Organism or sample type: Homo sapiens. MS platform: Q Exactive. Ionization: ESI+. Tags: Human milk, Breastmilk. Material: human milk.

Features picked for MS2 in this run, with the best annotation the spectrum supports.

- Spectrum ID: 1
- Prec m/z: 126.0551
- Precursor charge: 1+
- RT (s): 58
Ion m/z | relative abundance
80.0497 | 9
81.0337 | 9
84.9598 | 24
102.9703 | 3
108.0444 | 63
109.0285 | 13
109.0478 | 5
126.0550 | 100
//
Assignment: Ion C6H8NO2+, likely [M+H]+ of C6H7NO2; structure open. Class: Phenols.
Candidates for C6H7NO2 [M+H]+, with the chance of each: 4-aminobenzene-1,3-diol, Nc1ccc(O)cc1O (6%); 4-Aminocatechol, Nc1ccc(O)c(O)c1 (6%); 3-aminobenzene-1,2-diol, Nc1cccc(O)c1O (6%); 2-aminobenzene-1,3-diol, Nc1c(O)cccc1O (5%); aminohydroquinone, Nc1cc(O)ccc1O (4%); something else (73%)
Peak assignments: 80.0497: C5H6N+ loss of CH2O2; 81.0337: C5H5O+ loss of CH3NO; 108.0444: C6H6NO+ loss of H2O; 109.0285: C6H5O2+ loss of NH3; 126.0550: C6H8NO2+ precursor

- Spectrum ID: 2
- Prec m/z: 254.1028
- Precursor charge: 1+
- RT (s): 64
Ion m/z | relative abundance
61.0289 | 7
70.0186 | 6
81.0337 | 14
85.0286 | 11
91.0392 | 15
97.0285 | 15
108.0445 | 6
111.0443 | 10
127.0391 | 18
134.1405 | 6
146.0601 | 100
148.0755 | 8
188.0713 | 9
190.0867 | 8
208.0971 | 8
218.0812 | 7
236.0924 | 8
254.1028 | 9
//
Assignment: Ion formula C12H16NO5+; adduct and structure open.
Candidates for C12H17NO6 [M+H-H2O]+, with the chance of each: P-aminophenyl-alpha-galactopyranoside, Nc1ccc(OC2OC(CO)C(O)C(O)C2O)cc1 (7%); 2-(4-hydroxyanilino)-6-(hydroxymethyl)oxane-3,4,5-triol, OCC1OC(Nc2ccc(O)cc2)C(O)C(O)C1O (5%); something else (88%)
Peak assignments: 61.0289: C2H5O2+ loss of C10H11NO3; 81.0337: C5H5O+ loss of C7H11NO4; 85.0286: C4H5O2+ loss of C8H11NO3; 91.0392: C3H7O3+ loss of C9H9NO2; 97.0285: C5H5O2+ loss of C7H11NO3; 108.0445: C6H6NO+ loss of C6H10O4; 111.0443: C6H7O2+ loss of C6H9NO3; 127.0391: C6H7O3+ loss of C6H9NO2; 146.0601: C9H8NO+ loss of C3H8O4; 148.0755: C9H10NO+ loss of C3H6O4; 188.0713: C11H10NO2+ loss of CH6O3; 190.0867: C11H12NO2+ loss of CH2O2 + H2O; 208.0971: C11H14NO3+ loss of CH2O2; 218.0812: C12H12NO3+ loss of 2 H2O; 236.0924: C12H14NO4+ loss of H2O; 254.1028: C12H16NO5+ precursor

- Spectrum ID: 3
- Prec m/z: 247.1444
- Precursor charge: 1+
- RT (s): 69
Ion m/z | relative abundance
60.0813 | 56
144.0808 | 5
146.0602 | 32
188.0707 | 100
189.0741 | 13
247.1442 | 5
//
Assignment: Hypaphorine, C14H18N2O2, [M+H]+, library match (level 2). SMILES C[N+](C)(C)C(Cc1c[nH]c2ccccc12)C(=O)[O-]. Class: Organic acids and derivatives / Carboxylic acids and derivatives.
Peak assignments: 60.0813: C3H10N+ protonated trimethylamine; 144.0808: C10H10N+ loss of C4H9NO2; 146.0602: C9H8NO+ loss of C5H11NO; 188.0707: C11H10NO2+ loss of C3H9N; 247.1442: C14H19N2O2+ precursor

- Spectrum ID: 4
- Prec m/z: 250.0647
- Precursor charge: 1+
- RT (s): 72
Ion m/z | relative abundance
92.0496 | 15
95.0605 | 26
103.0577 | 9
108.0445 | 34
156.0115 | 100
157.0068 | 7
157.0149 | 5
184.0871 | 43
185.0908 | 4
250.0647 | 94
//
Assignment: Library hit: Sulfapyridine; C11H11N3O2S; [M+H]+; c1cc(N)ccc1S(=O)(=O)Nc1ccccn1. Belongs to Benzenoids > Benzene and substituted derivatives.
Peak assignments: 92.0496: C6H6N+ loss of C5H6N2O2S; 95.0605: C5H7N2+ loss of C6H5NO2S; 108.0445: C6H6NO+ loss of C5H6N2OS; 156.0115: C6H6NO2S+ loss of C5H6N2; 157.0068: C5H5N2O2S+ loss of C6H7N; 184.0871: C11H10N3+ loss of H2O2S; 250.0647: C11H12N3O2S+ precursor

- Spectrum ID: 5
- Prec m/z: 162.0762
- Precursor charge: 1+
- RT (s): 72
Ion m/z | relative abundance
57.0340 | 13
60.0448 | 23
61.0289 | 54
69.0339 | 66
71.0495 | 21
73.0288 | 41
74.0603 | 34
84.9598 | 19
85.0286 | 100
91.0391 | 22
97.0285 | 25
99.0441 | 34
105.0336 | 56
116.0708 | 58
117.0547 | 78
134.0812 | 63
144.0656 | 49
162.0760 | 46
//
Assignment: Ion formula C6H12NO4+; adduct and structure open.
Peak assignments: 57.0340: C3H5O+ loss of C3H7NO3; 60.0448: C2H6NO+ loss of C4H6O3; 61.0289: C2H5O2+ loss of C4H7NO2; 69.0339: C4H5O+ loss of C2H7NO3; 71.0495: C4H7O+ loss of C2H5NO3; 73.0288: C3H5O2+ loss of C3H7NO2; 74.0603: C3H8NO+ loss of C3H4O3; 85.0286: C4H5O2+ loss of C2H7NO2; 91.0391: C3H7O3+ loss of C3H5NO; 97.0285: C5H5O2+ loss of CH7NO2; 99.0441: C5H7O2+ loss of CH5NO2; 116.0708: C5H10NO2+ loss of CH2O2; 117.0547: C5H9O3+ loss of CH3NO; 134.0812: C5H12NO3+ loss of CO; 144.0656: C6H10NO3+ loss of H2O; 162.0760: C6H12NO4+ precursor

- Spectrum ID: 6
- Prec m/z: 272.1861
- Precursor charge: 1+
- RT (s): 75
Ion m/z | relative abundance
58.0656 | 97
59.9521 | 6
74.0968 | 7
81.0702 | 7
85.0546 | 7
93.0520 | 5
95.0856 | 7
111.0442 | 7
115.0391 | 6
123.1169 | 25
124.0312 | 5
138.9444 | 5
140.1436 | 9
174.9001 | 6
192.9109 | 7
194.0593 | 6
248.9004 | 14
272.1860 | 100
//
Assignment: Ion C14H26NO4+, likely [M+H]+ of C14H25NO4; structure open.
Candidates for C14H25NO4 [M+H]+, with the chance of each: CC1(C)CC(OC(=O)CCCC(=O)O)CC(C)(C)N1 (44%); COC(=O)CCC(=O)OC1CC(C)(C)NC(C)(C)C1 (12%); CC(CC(=O)OC1CC(C)(C)NC(C)(C)C1)C(=O)O (10%); something else (34%)
Peak assignments: 58.0656: C3H8N+; 74.0968: C4H12N+ loss of C10H14O4; 81.0702: C6H9+ loss of C8H17NO4; 95.0856: C7H11+ loss of C7H15NO4; 111.0442: C6H7O2+ loss of C8H19NO2; 115.0391: C5H7O3+ loss of C9H19NO; 123.1169: C9H15+ loss of C5H11NO4; 140.1436: C9H18N+ loss of C5H8O4; 272.1860: C14H26NO4+ precursor

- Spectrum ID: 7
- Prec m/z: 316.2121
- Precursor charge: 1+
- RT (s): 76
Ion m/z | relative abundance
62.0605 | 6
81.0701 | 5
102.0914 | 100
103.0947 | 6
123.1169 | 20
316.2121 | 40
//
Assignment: Ion C16H30NO5+, likely [M+H]+ of C16H29NO5; structure open. Class: Fatty Acyls.
Candidates for C16H29NO5 [M+H]+, with the chance of each: COC(=O)CCC(=O)OCCN1C(C)(C)CC(O)CC1(C)C (11%); CC1(C)CC(OC(=O)CCCC(=O)O)CC(C)(C)N1CCO (in silico) (3%); COC(=O)CCC(=O)OC1CC(C)(C)N(CCO)C(C)(C)C1 (in silico) (3%); something else (83%)
Peak assignments: 62.0605: C2H8NO+; 81.0701: C6H9+; 102.0914: C5H12NO+; 123.1169: C9H15+ loss of C7H15NO5; 316.2121: C16H30NO5+ precursor

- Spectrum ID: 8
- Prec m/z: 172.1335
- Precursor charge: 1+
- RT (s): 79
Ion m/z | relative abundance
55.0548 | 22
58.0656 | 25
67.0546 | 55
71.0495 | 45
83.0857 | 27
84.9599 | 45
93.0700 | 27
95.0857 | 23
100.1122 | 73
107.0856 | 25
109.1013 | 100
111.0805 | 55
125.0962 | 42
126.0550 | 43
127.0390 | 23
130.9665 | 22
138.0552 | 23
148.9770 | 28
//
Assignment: Ion formula C9H18NO2+; adduct and structure open.
Peak assignments: 55.0548: C4H7+ loss of C5H11NO2; 67.0546: C5H7+ loss of C4H11NO2; 71.0495: C4H7O+ loss of C5H11NO; 83.0857: C6H11+ loss of C3H7NO2; 93.0700: C7H9+ loss of C2H9NO2; 95.0857: C7H11+ loss of C2H7NO2; 107.0856: C8H11+ loss of CH7NO2; 109.1013: C8H13+ loss of CH5NO2; 111.0805: C7H11O+ loss of C2H7NO; 125.0962: C8H13O+ loss of CH5NO

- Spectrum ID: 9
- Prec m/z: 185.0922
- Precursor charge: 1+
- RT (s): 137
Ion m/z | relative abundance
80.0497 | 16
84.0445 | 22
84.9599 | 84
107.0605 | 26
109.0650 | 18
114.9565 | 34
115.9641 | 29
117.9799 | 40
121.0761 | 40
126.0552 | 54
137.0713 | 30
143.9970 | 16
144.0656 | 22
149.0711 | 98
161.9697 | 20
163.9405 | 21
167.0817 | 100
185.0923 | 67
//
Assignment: Ion formula C8H13N2O3+; adduct and structure open.
Candidates for C8H12N2O3 [M+H]+, with the chance of each: 4-pyrazin-2-ylbutane-1,2,3-triol, OCC(O)C(O)Cc1cnccn1 (22%); 3-[3-(hydroxymethyl)pyrazin-2-yl]propane-1,2-diol, OCc1nccnc1CC(O)CO (6%); something else (72%)
Peak assignments: 80.0497: C5H6N+ loss of C3H7NO3; 84.0445: C4H6NO+ loss of C4H7NO2; 107.0605: C6H7N2+ loss of C2H6O3; 109.0650: C7H9O+ loss of CH4N2O2; 121.0761: C7H9N2+ loss of CH2O2 + H2O; 126.0552: C6H8NO2+ loss of C2H5NO; 137.0713: C7H9N2O+ loss of CH4O2; 144.0656: C6H10NO3+ loss of C2H3N; 149.0711: C8H9N2O+ loss of 2 H2O; 167.0817: C8H11N2O2+ loss of H2O; 185.0923: C8H13N2O3+ precursor

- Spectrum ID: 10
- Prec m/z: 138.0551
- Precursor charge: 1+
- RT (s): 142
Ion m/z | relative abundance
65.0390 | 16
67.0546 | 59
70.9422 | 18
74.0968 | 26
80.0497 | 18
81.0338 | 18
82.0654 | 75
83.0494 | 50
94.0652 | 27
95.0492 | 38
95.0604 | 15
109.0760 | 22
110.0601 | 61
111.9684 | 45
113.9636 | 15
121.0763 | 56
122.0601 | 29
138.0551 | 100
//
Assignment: Ion formula C7H8NO2+; adduct and structure open.
Peak assignments: 65.0390: C5H5+ loss of C2H3NO2; 67.0546: C5H7+ loss of C2HNO2; 80.0497: C5H6N+ loss of C2H2O2; 81.0338: C5H5O+ loss of C2H3NO; 82.0654: C5H8N+ loss of C2O2; 83.0494: C5H7O+ loss of C2HNO; 94.0652: C6H8N+ loss of CO2; 95.0492: C6H7O+ loss of HNCO; 110.0601: C6H8NO+ loss of CO; 138.0551: C7H8NO2+ precursor

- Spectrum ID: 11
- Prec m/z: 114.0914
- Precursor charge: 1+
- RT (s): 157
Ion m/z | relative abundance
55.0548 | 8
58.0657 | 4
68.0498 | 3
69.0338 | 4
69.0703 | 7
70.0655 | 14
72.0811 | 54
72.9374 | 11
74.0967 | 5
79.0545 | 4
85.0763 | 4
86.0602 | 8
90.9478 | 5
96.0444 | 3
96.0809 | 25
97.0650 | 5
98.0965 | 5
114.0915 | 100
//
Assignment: Ion formula C6H12NO+; adduct and structure open.
Peak assignments: 55.0548: C4H7+ loss of C2H5NO; 58.0657: C3H8N+ loss of C3H4O; 68.0498: C4H6N+ loss of C2H6O; 69.0338: C4H5O+ loss of C2H7N; 69.0703: C5H9+ loss of CH3NO; 70.0655: C4H8N+ loss of C2H4O; 72.0811: C4H10N+ loss of C2H2O; 79.0545: C6H7+ loss of H2O + NH3; 86.0602: C4H8NO+ loss of C2H4; 96.0809: C6H10N+ loss of H2O; 97.0650: C6H9O+ loss of NH3; 114.0915: C6H12NO+ precursor

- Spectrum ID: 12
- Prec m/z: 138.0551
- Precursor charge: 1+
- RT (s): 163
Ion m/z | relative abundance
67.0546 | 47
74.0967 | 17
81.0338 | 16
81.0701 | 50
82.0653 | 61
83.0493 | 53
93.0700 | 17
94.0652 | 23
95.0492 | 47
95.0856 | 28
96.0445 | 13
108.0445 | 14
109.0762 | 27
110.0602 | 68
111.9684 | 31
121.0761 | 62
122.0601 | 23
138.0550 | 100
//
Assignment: Ion formula C7H8NO2+; adduct and structure open.
Peak assignments: 67.0546: C5H7+ loss of C2HNO2; 81.0338: C5H5O+ loss of C2H3NO; 82.0653: C5H8N+ loss of C2O2; 83.0493: C5H7O+ loss of C2HNO; 94.0652: C6H8N+ loss of CO2; 95.0492: C6H7O+ loss of HNCO; 96.0445: C5H6NO+ loss of C2H2O; 108.0445: C6H6NO+ loss of CH2O; 110.0602: C6H8NO+ loss of CO; 138.0550: C7H8NO2+ precursor

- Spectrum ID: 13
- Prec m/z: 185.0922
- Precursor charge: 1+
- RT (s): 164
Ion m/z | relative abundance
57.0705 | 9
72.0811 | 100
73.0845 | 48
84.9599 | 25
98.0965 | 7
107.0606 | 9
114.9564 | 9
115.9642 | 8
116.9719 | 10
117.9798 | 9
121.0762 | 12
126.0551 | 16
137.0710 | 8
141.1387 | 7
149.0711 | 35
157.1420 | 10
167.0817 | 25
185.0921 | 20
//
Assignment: Ion formula C8H13N2O3+; adduct and structure open.
Candidates for C8H12N2O3 [M+H]+, with the chance of each: 4-pyrazin-2-ylbutane-1,2,3-triol, OCC(O)C(O)Cc1cnccn1 (14%); something else (86%)
Peak assignments: 57.0705: C4H9+ loss of C4H4N2O3; 72.0811: C4H10N+ loss of C4H3NO3; 98.0965: C6H12N+ loss of C2HNO3; 107.0606: C6H7N2+ loss of C2H6O3; 121.0762: C7H9N2+ loss of CH2O2 + H2O; 126.0551: C6H8NO2+ loss of C2H5NO; 137.0710: C7H9N2O+ loss of CH4O2; 149.0711: C8H9N2O+ loss of 2 H2O; 167.0817: C8H11N2O2+ loss of H2O; 185.0921: C8H13N2O3+ precursor

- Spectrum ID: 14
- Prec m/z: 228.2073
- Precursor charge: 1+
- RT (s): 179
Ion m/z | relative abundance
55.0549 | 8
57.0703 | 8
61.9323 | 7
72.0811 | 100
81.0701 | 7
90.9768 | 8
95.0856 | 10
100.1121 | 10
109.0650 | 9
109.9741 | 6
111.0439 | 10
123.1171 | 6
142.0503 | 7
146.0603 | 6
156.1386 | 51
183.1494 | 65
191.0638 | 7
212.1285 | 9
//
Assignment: Ion formula C12H26N3O+; adduct and structure open.
Peak assignments: 55.0549: C4H7+ loss of C8H19N3O; 57.0703: C4H9+ loss of C8H17N3O; 72.0811: C4H10N+ loss of C8H16N2O; 81.0701: C6H9+ loss of C6H17N3O; 95.0856: C7H11+ loss of C5H15N3O; 100.1121: C6H14N+ loss of C6H12N2O; 109.0650: C7H9O+ loss of C5H17N3; 123.1171: C9H15+ loss of C3H11N3O; 156.1386: C9H18NO+ loss of C3H8N2; 183.1494: C10H19N2O+ loss of C2H7N

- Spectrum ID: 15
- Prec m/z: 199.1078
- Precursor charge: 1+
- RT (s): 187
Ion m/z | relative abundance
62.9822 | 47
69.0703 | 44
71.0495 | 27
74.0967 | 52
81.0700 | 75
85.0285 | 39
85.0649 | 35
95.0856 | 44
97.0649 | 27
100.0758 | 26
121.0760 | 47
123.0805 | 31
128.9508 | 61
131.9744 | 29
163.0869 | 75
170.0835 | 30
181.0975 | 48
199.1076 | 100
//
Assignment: Ion C9H15N2O3+, likely [M+H]+ of C9H14N2O3; structure open.
Candidates for C9H14N2O3 [M+H]+, with the chance of each: Metharbital, CCC1(CC)C(=O)NC(=O)N(C)C1=O (40%); 2-Methyl-3-(2',3',4'-trihydroxybutyl)pyrazine, Cc1nccnc1CC(O)C(O)CO (6%); something else (54%)
Peak assignments: 69.0703: C5H9+ loss of C4H6N2O3; 71.0495: C4H7O+ loss of C5H8N2O2; 74.0967: C4H12N+ loss of C5H3NO3; 81.0700: C6H9+ loss of C3H6N2O3; 85.0285: C4H5O2+ loss of C5H10N2O; 85.0649: C5H9O+ loss of C4H6N2O2; 95.0856: C7H11+ loss of C2H4N2O3; 97.0649: C6H9O+ loss of C3H6N2O2; 100.0758: C5H10NO+ loss of C4H5NO2; 121.0760: C7H9N2+ loss of C2H6O3; 123.0805: C8H11O+ loss of CH4N2O2; 163.0869: C9H11N2O+ loss of 2 H2O; 181.0975: C9H13N2O2+ loss of H2O; 199.1076: C9H15N2O3+ precursor

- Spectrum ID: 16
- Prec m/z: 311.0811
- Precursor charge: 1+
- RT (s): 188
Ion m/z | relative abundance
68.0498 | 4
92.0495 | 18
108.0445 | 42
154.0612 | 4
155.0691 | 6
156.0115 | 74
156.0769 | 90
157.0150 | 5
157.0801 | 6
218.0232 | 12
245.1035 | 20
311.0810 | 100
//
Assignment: C12H14N4O4S, seen as [M+H]+. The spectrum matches Sulfadimethoxine, COc1cc(NS(=O)(=O)c2ccc(N)cc2)nc(OC)n1 (MSI level 2). Ambiguous: Sulfadoxine (COc1ncnc(NS(=O)(=O)c2ccc(N)cc2)c1OC) fits too. Compound class: Benzenoids / Benzene and substituted derivatives.
Peak assignments: 92.0495: C6H6N+; 108.0445: C6H6NO+; 154.0612: C6H8N3O2+ loss of C6H7NO2S; 156.0115: C6H6NO2S+ loss of C6H9N3O2; 156.0769: C6H10N3O2+ loss of C6H5NO2S; 218.0232: C6H8N3O4S+ loss of C6H7N; 245.1035: C12H13N4O2+ loss of H2O2S; 311.0810: C12H15N4O4S+ precursor

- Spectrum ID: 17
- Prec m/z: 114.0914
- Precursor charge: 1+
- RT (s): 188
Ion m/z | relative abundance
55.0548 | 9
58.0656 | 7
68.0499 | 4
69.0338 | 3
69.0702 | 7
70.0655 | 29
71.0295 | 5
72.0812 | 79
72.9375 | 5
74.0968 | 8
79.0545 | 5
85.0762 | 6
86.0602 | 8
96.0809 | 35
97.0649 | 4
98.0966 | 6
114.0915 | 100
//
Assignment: Ion C6H12NO+, likely [M+H]+ of C6H11NO; structure open.
Candidates for C6H11NO [M+H]+, with the chance of each: 3-iminohexan-2-one, CCCC(=N)C(C)=O (8%); 2-Acetylpyrrolidine, CC(=O)C1CCCN1 (5%); 5-iminohexan-2-one, CC(=N)CCC(C)=O (3%); something else (84%)
Peak assignments: 55.0548: C4H7+ loss of C2H5NO; 58.0656: C3H8N+ loss of C3H4O; 68.0499: C4H6N+ loss of C2H6O; 69.0338: C4H5O+ loss of C2H7N; 69.0702: C5H9+ loss of CH3NO; 70.0655: C4H8N+ loss of C2H4O; 72.0812: C4H10N+ loss of C2H2O; 79.0545: C6H7+ loss of H2O + NH3; 86.0602: C4H8NO+ loss of C2H4; 96.0809: C6H10N+ loss of H2O; 97.0649: C6H9O+ loss of NH3; 114.0915: C6H12NO+ precursor

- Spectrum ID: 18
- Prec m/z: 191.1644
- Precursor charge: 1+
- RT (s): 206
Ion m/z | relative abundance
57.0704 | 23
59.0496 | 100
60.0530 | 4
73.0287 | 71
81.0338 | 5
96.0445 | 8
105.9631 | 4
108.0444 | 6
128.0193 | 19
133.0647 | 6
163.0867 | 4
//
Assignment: Ion C10H23O3+, likely [M+H]+ of C10H22O3; structure open. Class: Organooxygen compounds.
Candidates for C10H22O3 [M+H]+, with the chance of each: 1-(1-butoxypropan-2-yloxy)propan-2-ol, CCCCOCC(C)OCC(C)O (22%); 2-(2-butoxypropoxy)propan-1-ol, CCCCOC(C)COC(C)CO (6%); 3-(3-butoxypropoxy)propan-1-ol, CCCCOCCCOCCCO (in silico) (4%); something else (68%)
Peak assignments: 57.0704: C4H9+ loss of C6H14O3; 59.0496: C3H7O+ loss of C7H16O2; 73.0287: C3H5O2+ loss of C7H18O

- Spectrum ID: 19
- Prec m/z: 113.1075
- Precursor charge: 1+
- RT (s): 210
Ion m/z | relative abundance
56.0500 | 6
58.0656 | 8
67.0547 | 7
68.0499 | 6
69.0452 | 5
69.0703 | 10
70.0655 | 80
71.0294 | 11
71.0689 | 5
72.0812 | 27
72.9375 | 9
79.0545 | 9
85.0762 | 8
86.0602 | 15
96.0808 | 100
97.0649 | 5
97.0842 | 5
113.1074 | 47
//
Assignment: Ion formula C6H13N2+; adduct and structure open.
Peak assignments: 56.0500: C3H6N+ loss of C3H7N; 58.0656: C3H8N+ loss of C3H5N; 67.0547: C5H7+ loss of CH6N2; 68.0499: C4H6N+ loss of C2H7N; 69.0452: C3H5N2+ loss of C3H8; 69.0703: C5H9+ loss of CH4N2; 70.0655: C4H8N+ loss of C2H5N; 72.0812: C4H10N+ loss of C2H3N; 85.0762: C4H9N2+ loss of C2H4; 96.0808: C6H10N+ loss of NH3; 113.1074: C6H13N2+ precursor

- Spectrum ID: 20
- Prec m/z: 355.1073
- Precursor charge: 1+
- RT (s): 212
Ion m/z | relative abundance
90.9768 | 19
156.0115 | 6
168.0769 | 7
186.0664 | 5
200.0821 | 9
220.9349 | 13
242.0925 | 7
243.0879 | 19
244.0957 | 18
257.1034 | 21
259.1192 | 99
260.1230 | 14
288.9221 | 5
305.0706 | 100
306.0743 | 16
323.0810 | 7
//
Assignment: Ion C14H19N4O5S+, likely [M+H]+ of C14H18N4O5S; structure open.
Peak assignments: 156.0115: C6H6NO2S+ loss of C8H13N3O3; 168.0769: C7H10N3O2+ loss of C7H9NO3S; 186.0664: C10H8N3O+ loss of C4H11NO4S; 200.0821: C11H10N3O+ loss of C3H9NO4S; 242.0925: C13H12N3O2+ loss of CH7NO3S; 243.0879: C12H11N4O2+ loss of C2H8O3S; 244.0957: C12H12N4O2+•; 257.1034: C13H13N4O2+ loss of CH6O3S; 259.1192: C13H15N4O2+ loss of CH4O3S; 305.0706: C13H13N4O3S+ loss of CH6O2; 323.0810: C13H15N4O4S+ loss of CH4O

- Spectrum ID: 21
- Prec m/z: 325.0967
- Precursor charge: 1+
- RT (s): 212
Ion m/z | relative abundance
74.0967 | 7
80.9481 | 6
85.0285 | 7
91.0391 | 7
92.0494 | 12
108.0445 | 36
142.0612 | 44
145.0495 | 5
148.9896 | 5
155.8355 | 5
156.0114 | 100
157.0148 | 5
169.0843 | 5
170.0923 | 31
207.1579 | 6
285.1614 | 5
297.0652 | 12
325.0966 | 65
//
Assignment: Ion C13H17N4O4S+, likely [M+H]+ of C13H16N4O4S; structure open. Class: Benzene and substituted derivatives.
Candidates for C13H16N4O4S [M+H]+, with the chance of each: CCOc1nc(NS(=O)(=O)c2ccc(N)cc2)cc(OC)n1 (in silico) (9%); CCOc1cc(NS(=O)(=O)c2ccc(N)cc2)nc(OC)n1 (in silico) (5%); CCOc1cc(OC)nc(NS(=O)(=O)c2ccc(N)cc2)n1 (in silico) (3%); something else (83%)
Peak assignments: 74.0967: C4H12N+; 85.0285: C4H5O2+; 91.0391: C3H7O3+; 92.0494: C6H6N+; 108.0445: C6H6NO+; 142.0612: C5H8N3O2+ loss of C8H9NO2S; 145.0495: C6H9O4+ loss of C7H8N4S; 148.9896: C4H5O4S+ loss of C9H12N4; 156.0114: C6H6NO2S+ loss of C7H11N3O2; 170.0923: C7H12N3O2+ loss of C6H5NO2S; 297.0652: C11H13N4O4S+ loss of C2H4; 325.0966: C13H17N4O4S+ precursor

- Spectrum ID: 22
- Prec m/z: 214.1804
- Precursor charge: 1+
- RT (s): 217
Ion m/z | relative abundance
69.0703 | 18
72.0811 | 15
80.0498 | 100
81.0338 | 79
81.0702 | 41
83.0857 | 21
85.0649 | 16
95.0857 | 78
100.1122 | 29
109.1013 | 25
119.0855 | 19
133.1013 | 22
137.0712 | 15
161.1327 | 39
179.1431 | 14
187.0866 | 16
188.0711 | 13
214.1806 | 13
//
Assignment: Ion formula C12H24NO2+; adduct and structure open.
Peak assignments: 69.0703: C5H9+ loss of C7H15NO2; 81.0338: C5H5O+ loss of C7H19NO; 81.0702: C6H9+ loss of C6H15NO2; 83.0857: C6H11+ loss of C6H13NO2; 85.0649: C5H9O+ loss of C7H15NO; 95.0857: C7H11+ loss of C5H13NO2; 109.1013: C8H13+ loss of C4H11NO2; 119.0855: C9H11+ loss of C3H13NO2; 133.1013: C10H13+ loss of C2H11NO2; 161.1327: C12H17+ loss of 2 H2O + NH3; 179.1431: C12H19O+ loss of H2O + NH3; 214.1806: C12H24NO2+ precursor

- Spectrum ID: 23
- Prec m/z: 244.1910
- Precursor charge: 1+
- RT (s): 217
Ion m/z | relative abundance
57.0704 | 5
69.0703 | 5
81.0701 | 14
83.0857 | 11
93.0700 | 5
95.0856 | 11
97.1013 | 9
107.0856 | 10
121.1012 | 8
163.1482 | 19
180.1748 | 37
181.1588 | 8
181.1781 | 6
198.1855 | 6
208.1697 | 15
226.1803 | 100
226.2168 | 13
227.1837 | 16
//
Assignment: Ion C13H26NO3+, likely [M+H]+ of C13H25NO3; structure open. Class: Fatty Acyls.
Candidates for C13H25NO3 [M+H]+, with the chance of each: 13-amino-13-oxotridecanoic acid, NC(=O)CCCCCCCCCCCC(=O)O (in silico) (21%); something else (79%)
Peak assignments: 57.0704: C4H9+ loss of C9H17NO3; 69.0703: C5H9+ loss of C8H17NO3; 81.0701: C6H9+ loss of C7H17NO3; 83.0857: C6H11+ loss of C7H15NO3; 93.0700: C7H9+ loss of C6H17NO3; 95.0856: C7H11+ loss of C6H15NO3; 97.1013: C7H13+ loss of C6H13NO3; 107.0856: C8H11+ loss of C5H15NO3; 121.1012: C9H13+ loss of C4H13NO3; 163.1482: C12H19+ loss of CH7NO3; 180.1748: C12H22N+ loss of CH2O2 + H2O; 181.1588: C12H21O+ loss of CH5NO2; 198.1855: C12H24NO+ loss of CH2O2; 208.1697: C13H22NO+ loss of 2 H2O; 226.1803: C13H24NO2+ loss of H2O

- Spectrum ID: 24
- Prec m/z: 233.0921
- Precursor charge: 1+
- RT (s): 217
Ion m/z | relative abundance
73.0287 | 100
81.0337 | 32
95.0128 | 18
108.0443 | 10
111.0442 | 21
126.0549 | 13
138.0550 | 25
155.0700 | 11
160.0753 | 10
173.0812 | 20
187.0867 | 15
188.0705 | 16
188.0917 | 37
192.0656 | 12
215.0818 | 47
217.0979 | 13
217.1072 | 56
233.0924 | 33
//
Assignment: Ion formula C12H13N2O3+; adduct and structure open.
Peak assignments: 73.0287: C3H5O2+ loss of C9H8N2O; 81.0337: C5H5O+ loss of C7H8N2O2; 95.0128: C5H3O2+ loss of C7H10N2O; 108.0443: C6H6NO+ loss of C6H7NO2; 111.0442: C6H7O2+ loss of C6H6N2O; 126.0549: C6H8NO2+ loss of C6H5NO; 138.0550: C7H8NO2+ loss of C5H5NO; 155.0700: C8H11O3+ loss of C4H2N2; 160.0753: C10H10NO+ loss of C2H3NO2; 187.0867: C11H11N2O+ loss of CH2O2; 188.0705: C11H10NO2+ loss of CH3NO; 192.0656: C10H10NO3+ loss of C2H3N; 215.0818: C12H11N2O2+ loss of H2O; 233.0924: C12H13N2O3+ precursor

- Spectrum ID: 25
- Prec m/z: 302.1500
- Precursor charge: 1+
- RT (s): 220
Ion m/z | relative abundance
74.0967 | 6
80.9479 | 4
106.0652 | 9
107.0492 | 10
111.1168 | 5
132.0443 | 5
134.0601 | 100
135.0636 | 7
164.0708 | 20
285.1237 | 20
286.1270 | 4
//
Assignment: Ion C16H20N3O3+, likely [M+NH4]+ of C16H16N2O3; structure open.
Candidates for C16H16N2O3 [M+NH4]+, with the chance of each: COC(=O)Nc1ccc(Cc2ccc(NC=O)cc2)cc1 (in silico) (19%); something else (81%)
Peak assignments: 74.0967: C4H12N+; 106.0652: C7H8N+ loss of C9H12N2O3; 107.0492: C7H7O+ loss of C9H13N3O2; 111.1168: C8H15+ loss of C8H5N3O3; 132.0443: C8H6NO+ loss of C8H14N2O2; 134.0601: C8H8NO+ loss of C8H12N2O2; 164.0708: C9H10NO2+ loss of C7H10N2O; 285.1237: C16H17N2O3+ loss of NH3

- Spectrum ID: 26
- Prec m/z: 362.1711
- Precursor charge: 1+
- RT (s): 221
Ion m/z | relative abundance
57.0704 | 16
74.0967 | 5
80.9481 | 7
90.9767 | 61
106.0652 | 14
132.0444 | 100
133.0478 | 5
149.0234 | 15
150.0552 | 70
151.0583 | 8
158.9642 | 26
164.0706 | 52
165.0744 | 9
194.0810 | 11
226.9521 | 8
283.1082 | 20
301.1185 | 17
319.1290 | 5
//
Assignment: Ion C18H24N3O5+, likely [M+NH4]+ of C18H20N2O5; structure open. Class: Benzene and substituted derivatives.
Candidates for C18H20N2O5 [M+NH4]+, with the chance of each: COC(=O)Nc1ccc(Cc2ccc(NC(=O)OCCO)cc2)cc1 (in silico) (22%); something else (78%)
Peak assignments: 57.0704: C4H9+; 74.0967: C4H12N+; 106.0652: C7H8N+; 132.0444: C8H6NO+; 149.0234: C8H5O3+; 150.0552: C8H8NO2+; 164.0706: C9H10NO2+ loss of C9H14N2O3; 194.0810: C10H12NO3+ loss of C8H12N2O2; 283.1082: C16H15N2O3+ loss of C2H9NO2; 301.1185: C16H17N2O4+ loss of C2H7NO; 319.1290: C16H19N2O5+ loss of C2H5N

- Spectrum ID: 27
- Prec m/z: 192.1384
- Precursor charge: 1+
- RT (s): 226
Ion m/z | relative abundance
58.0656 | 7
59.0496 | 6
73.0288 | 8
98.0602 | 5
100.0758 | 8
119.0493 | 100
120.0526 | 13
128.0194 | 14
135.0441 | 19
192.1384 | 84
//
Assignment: Ion formula C12H18NO+; adduct and structure open. Class: Benzene and substituted derivatives.
Peak assignments: 58.0656: C3H8N+ loss of C9H10O; 59.0496: C3H7O+ loss of C9H11N; 98.0602: C5H8NO+ loss of C7H10; 100.0758: C5H10NO+ loss of C7H8; 119.0493: C8H7O+ loss of C4H11N; 192.1384: C12H18NO+ precursor

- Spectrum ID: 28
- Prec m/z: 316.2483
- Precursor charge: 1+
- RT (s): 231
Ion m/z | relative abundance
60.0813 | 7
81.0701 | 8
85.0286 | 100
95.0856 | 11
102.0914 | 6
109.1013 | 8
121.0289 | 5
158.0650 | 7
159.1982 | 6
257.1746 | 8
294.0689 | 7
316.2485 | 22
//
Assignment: Fragments are those of a acylcarnitine. Mass fits CAR 10:0, C17H33NO4, as [M+H]+.
Peak assignments: 60.0813: C3H10N+; 81.0701: C6H9+; 85.0286: C4H5O2+; 95.0856: C7H11+; 102.0914: C5H12NO+; 109.1013: C8H13+; 121.0289: C7H5O2+ loss of C10H29NO2; 257.1746: C14H25O4+ loss of C3H9N; 316.2485: C17H34NO4+ precursor

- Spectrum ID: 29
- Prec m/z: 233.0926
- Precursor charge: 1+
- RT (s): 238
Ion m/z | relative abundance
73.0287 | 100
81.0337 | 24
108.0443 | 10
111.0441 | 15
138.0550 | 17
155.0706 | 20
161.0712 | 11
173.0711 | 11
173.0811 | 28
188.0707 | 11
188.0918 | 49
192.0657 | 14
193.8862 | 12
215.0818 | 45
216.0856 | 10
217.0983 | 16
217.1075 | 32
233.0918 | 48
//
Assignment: Ion formula C12H13N2O3+; adduct and structure open.
Peak assignments: 73.0287: C3H5O2+ loss of C9H8N2O; 81.0337: C5H5O+ loss of C7H8N2O2; 108.0443: C6H6NO+ loss of C6H7NO2; 111.0441: C6H7O2+ loss of C6H6N2O; 138.0550: C7H8NO2+ loss of C5H5NO; 155.0706: C8H11O3+ loss of C4H2N2; 161.0712: C9H9N2O+ loss of C3H4O2; 173.0711: C10H9N2O+ loss of C2H4O2; 188.0707: C11H10NO2+ loss of CH3NO; 192.0657: C10H10NO3+ loss of C2H3N; 215.0818: C12H11N2O2+ loss of H2O; 233.0918: C12H13N2O3+ precursor
